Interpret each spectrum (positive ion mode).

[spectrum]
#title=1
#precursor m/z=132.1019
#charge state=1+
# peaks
72.9374; 9
86.0965; 47 <C5H12N+ (CH2O2 lost)>
87.0553; 4
90.0550; 100 <C3H8NO2+ (C3H6 lost)>
90.9032; 5
113.9637; 4
Annotation: Ion C6H14NO2+, likely [M+H]+ of C6H13NO2; structure open. Estimated probability 0.97. Observed at 23 s.
Structure candidates for C6H13NO2 [M+H]+, most likely first: 2-(propan-2-ylamino)propanoic acid, CC(C)NC(C)C(=O)O (0.05) | Leucine, CC(C)CC(N)C(=O)O (0.05) | something else (0.90)

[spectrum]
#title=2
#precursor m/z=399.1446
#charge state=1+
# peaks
56.0500; 5 <C3H6N+>
69.0339; 3 <C4H5O+>
74.0605; 3 <C3H8NO+>
97.0285; 56 <C5H5O2+>
102.0551; 34 <C4H8NO2+>
104.1071; 4
136.0618; 75 <C5H6N5+ protonated adenine>
145.0320; 6 <C6H9O2S+>
169.9866; 4
221.0190; 5
250.0934; 100 <C10H12N5O3+>
280.0920; 11
298.0976; 13 <C11H16N5O3S+>
Annotation: Neutral formula C15H22N6O5S ([M+H]+); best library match S-adenosyl-L-methionine, SMILES C1(C[S+](C)CCC(N)C(=O)[O-])OC(n2cnc3c(N)ncnc32)C(O)C1O. Observed at 19 s.

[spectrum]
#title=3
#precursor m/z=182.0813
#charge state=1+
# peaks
91.0543; 8 <C7H7+ (C2H5NO3 lost)>
119.0492; 23 <C8H7O+ (CH5NO2 lost)>
123.0441; 40 <C7H7O2+ (C2H5NO lost)>
136.0758; 100 <C8H10NO+ (CH2O2 lost)>
137.0793; 4
147.0441; 20 <C9H7O2+ (H2O + NH3 lost)>
165.0547; 36 <C9H9O3+ (NH3 lost)>
Annotation: [M+H]+, C9H11NO3, C(=O)(O)C(N)Cc1ccc(O)cc1, Tyrosine [level 2]. Observed at 21 s.

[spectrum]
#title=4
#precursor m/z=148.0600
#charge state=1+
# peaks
84.0445; 100 <C4H6NO+ (CH2O2 + H2O lost)>
84.0809; 16
85.0477; 4
91.0543; 10
102.0550; 26 <C4H8NO2+ (CH2O2 lost)>
119.0492; 45
120.0525; 11
130.0291; 4
130.0499; 30 <C5H8NO3+ (H2O lost)>
130.0863; 5
148.0606; 4 <C5H10NO4+ (precursor)>
Annotation: glutamic acid, NC(CCC(=O)O)C(=O)O; C5H9NO4, [M+H]+. No standard was run. Estimated probability 0.93. Observed at 20 s.
Structure candidates for C5H9NO4 [M+H]+, most likely first: glutamic acid, NC(CCC(=O)O)C(=O)O (0.93) | something else (0.07)

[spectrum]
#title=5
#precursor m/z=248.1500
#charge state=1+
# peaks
60.0813; 13 <C3H10N+>
85.0285; 100 <C4H5O2+>
87.0442; 4
103.0389; 16 <C4H7O3+>
144.1018; 5 <C7H14NO2+>
145.0498; 5
150.0551; 4
189.0757; 15 <C8H13O5+ (C3H9N lost)>
248.1493; 59 <C11H22NO5+ (precursor)>
Annotation: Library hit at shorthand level: CAR 4:0;O | C11H21NO5 | [M+H]+. Observed at 22 s.

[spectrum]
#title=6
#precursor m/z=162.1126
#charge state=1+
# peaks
60.0812; 22 <C3H10N+>
85.0285; 7 <C4H5O2+ (C3H11NO lost)>
102.0913; 8 <C5H12NO+ (C2H4O2 lost)>
103.0389; 30 <C4H7O3+ (C3H9N lost)>
156.9747; 1
162.1124; 100 <C7H16NO3+ (precursor)>
Annotation: The ion is C7H16NO3+. Estimated probability 1.00. Observed at 17 s.

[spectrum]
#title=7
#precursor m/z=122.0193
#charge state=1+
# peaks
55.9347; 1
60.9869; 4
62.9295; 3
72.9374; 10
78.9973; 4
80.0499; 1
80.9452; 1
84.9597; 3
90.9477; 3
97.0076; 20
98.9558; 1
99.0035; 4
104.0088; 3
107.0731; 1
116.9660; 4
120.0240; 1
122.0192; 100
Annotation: Unknown. Observed at 48 s.

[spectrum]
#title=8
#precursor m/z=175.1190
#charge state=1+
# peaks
60.0561; 69
70.0655; 100 <C4H8N+>
72.0811; 6 <C4H10N+>
84.0810; 8
84.9600; 3
112.0870; 9 <C5H10N3+ (CH5NO2 lost)>
113.0711; 4 <C5H9N2O+ (CH6N2O lost)>
116.0706; 62 <C5H10NO2+ (CH5N3 lost)>
130.0322; 5
130.0864; 7
130.0975; 25 <C5H12N3O+ (CH3NO lost)>
151.9374; 4
157.1091; 4 <C6H13N4O+ (H2O lost)>
158.0925; 21 <C6H12N3O2+ (NH3 lost)>
159.0766; 4
175.1190; 70 <C6H15N4O2+ (precursor)>
Annotation: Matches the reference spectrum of Arginine. Formula C6H14N4O2, ion [M+H]+, structure N=C(N)NCCCC(N)C(=O)O. Observed at 16 s.

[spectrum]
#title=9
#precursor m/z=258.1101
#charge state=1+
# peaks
86.0965; 7 <C5H12N+>
104.1069; 100 <C5H14NO+>
124.9997; 10 <C2H6O4P+>
140.0681; 4
184.0733; 7 <C5H15NO4P+ (C3H6O2 lost)>
258.1099; 13 <C8H21NO6P+ (precursor)>
Annotation: [M]+, C8H21NO6P, C[N+](C)(C)CCOP(=O)(O)OCC(O)CO, Glycero-3-phosphocholine [level 2] No standard was run, so an isomer is possible. Observed at 17 s.

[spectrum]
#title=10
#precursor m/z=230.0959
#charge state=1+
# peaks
60.0812; 33 <C3H10N+ protonated trimethylamine>
69.0577; 4
70.0655; 12
100.0214; 3 <C4H6NS+>
127.0325; 100 <C5H7N2S+>
186.1060; 49 <C8H16N3S+ (CO2 lost)>
230.0959; 16 <C9H16N3O2S+ (precursor)>
Annotation: Ergothioneine, C9H15N3O2S, [M+H]+, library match (level 2). SMILES C(c1c[nH]c(=S)[nH]1)C(C(=O)[O-])[N+](C)(C)C. Observed at 19 s.

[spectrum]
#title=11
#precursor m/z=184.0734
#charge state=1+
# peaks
60.0812; 12 <C3H10N+ protonated trimethylamine>
71.0732; 2
86.0965; 62 <C5H12N+ (H3PO4 lost)>
98.9842; 3 <H4O4P+ (C5H11N lost)>
124.9998; 42 <C2H6O4P+ (C3H9N lost)>
184.0733; 100 <C5H15NO4P+ (precursor)>
Annotation: [M]+ of Phosphocholine (C5H15NO4P); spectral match. C[N+](C)(C)CCOP(=O)(O)O No standard was run, so an isomer is possible. Observed at 18 s.

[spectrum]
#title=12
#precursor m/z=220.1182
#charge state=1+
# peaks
67.0547; 3 <C5H7+>
69.0703; 4 <C5H9+>
72.0448; 8 <C3H6NO+>
85.0651; 9 <C5H9O+>
90.0551; 100 <C3H8NO2+>
95.0495; 3 <C6H7O+>
98.0239; 7 <C4H4NO2+>
103.0755; 9 <C5H11O2+>
116.0342; 16 <C4H6NO3+>
124.0758; 13 <C7H10NO+ (C2H8O4 lost)>
142.0862; 7 <C7H12NO2+ (C2H6O3 lost)>
174.1128; 4 <C8H16NO3+ (CH2O2 lost)>
175.0871; 5
184.0970; 21 <C9H14NO3+ (2 H2O lost)>
202.1074; 33 <C9H16NO4+ (H2O lost)>
220.1180; 27 <C9H18NO5+ (precursor)>
Annotation: [M+H]+, C9H17NO5, CC(C)(CO)C(O)C(=O)NCCC(=O)O, pantothenic acid [level 2]. Observed at 32 s.

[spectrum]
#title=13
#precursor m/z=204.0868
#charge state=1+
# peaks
60.0812; 6 <C3H10N+>
84.0446; 6 <C4H6NO+>
85.0284; 58 <C4H5O2+>
96.0443; 12 <C5H6NO+>
98.0601; 13 <C5H8NO+>
112.1121; 54
113.1156; 5
126.0551; 34 <C6H8NO2+ (C2H6O3 lost)>
129.1385; 54
130.1420; 4
138.0548; 100 <C7H8NO2+ (CH6O3 lost)>
144.0657; 38 <C6H10NO3+ (C2H4O2 lost)>
145.0498; 5 <C6H9O4+ (C2H5NO lost)>
168.0655; 6 <C8H10NO3+ (2 H2O lost)>
185.9007; 3
185.9288; 3
186.0760; 5 <C8H12NO4+ (H2O lost)>
Annotation: The ion is C8H14NO5+. Estimated probability 1.00. Observed at 30 s.

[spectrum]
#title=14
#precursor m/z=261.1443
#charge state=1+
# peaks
52.0016; 5
84.0446; 44 <C4H6NO+>
84.9596; 9
86.0966; 100 <C5H12N+>
130.0498; 12 <C5H8NO3+>
132.1021; 44 <C6H14NO2+>
157.1630; 7
176.9905; 7
198.1134; 9 <C10H16NO3+ (CH5NO2 lost)>
237.9076; 11
244.1183; 12 <C11H18NO5+ (NH3 lost)>
Annotation: Level 2: gamma-Glutamylleucine | C11H20N2O5 | [M+H]+ | CC(C)CC(NC(=O)CCC(N)C(=O)O)C(=O)O No standard was run, so an isomer is possible. Observed at 61 s.

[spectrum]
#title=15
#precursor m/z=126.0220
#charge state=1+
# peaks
53.9396; 4
84.0445; 4
84.9378; 4
84.9599; 12
98.9840; 2
102.9482; 5
108.0114; 59 <C2H6NO2S+ (H2O lost)>
108.9954; 3 <C2H5O3S+ (NH3 lost)>
109.0396; 2
109.0761; 3
110.0237; 3
116.9723; 2
126.0220; 100 <C2H8NO3S+ (precursor)>
Annotation: Taurine, NCCS(=O)(=O)O; C2H7NO3S, [M+H]+. No standard was run. Estimated probability 0.95. Observed at 22 s.
Structure candidates for C2H7NO3S [M+H]+, most likely first: Taurine, NCCS(=O)(=O)O (0.95) | something else (0.05)

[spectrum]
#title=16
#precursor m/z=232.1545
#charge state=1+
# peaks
60.0812; 10 <C3H10N+>
85.0285; 100 <C4H5O2+>
173.0803; 20 <C8H13O4+ (C3H9N lost)>
232.1542; 36 <C11H22NO4+ (precursor)>
Annotation: Fragments are those of a acylcarnitine. Mass fits CAR 4:0, C11H21NO4, as [M+H]+. Observed at 34 s.

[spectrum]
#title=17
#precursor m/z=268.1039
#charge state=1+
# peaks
136.0618; 100 <C5H6N5+ protonated adenine>
137.0458; 27 <C5H5N4O+>
172.9519; 5
250.8800; 5
268.1039; 13 <C10H14N5O4+ (precursor)>
Annotation: Adenosine, Nc1ncnc2c1ncn2C1OC(CO)C(O)C1O; C10H13N5O4, [M+H]+. No standard was run. Estimated probability 0.91. Observed at 22 s.
Structure candidates for C10H13N5O4 [M+H]+, most likely first: Adenosine, Nc1ncnc2c1ncn2C1OC(CO)C(O)C1O (0.91) | something else (0.09)

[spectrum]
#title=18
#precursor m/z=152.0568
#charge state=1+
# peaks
70.9420; 3
92.9004; 1
110.0349; 18 <C4H4N3O+ (CH2N2 lost)>
111.9683; 6
128.0453; 6
129.9787; 1
133.9264; 1
135.0300; 7 <C5H3N4O+ (NH3 lost)>
136.0142; 5
152.0567; 100 <C5H6N5O+ (precursor)>
Annotation: The ion is C5H6N5O+. Estimated probability 1.00. Observed at 28 s.

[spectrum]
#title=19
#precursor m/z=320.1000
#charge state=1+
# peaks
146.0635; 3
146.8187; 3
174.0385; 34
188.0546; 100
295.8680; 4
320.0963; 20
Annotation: Unknown. Observed at 27 s.

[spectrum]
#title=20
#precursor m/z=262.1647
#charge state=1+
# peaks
60.0812; 11 <C3H10N+>
85.0285; 100 <C4H5O2+>
145.0497; 19 <C6H9O4+>
185.0818; 3
262.1654; 60 <C12H24NO5+ (precursor)>
Annotation: acylcarnitine; CAR 5:0;O; C12H23NO5; [M+H]+. Observed at 24 s.

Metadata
Source: Mus musculus
Mass spectrometer: Q Exactive
Run details: material: uterine cervix; sex: female; method: C18 reverse phase, positive ESI, Q Exactive; extract: methanol-water (1:1)
Project: ABX 3D Mouse Plates 17-21
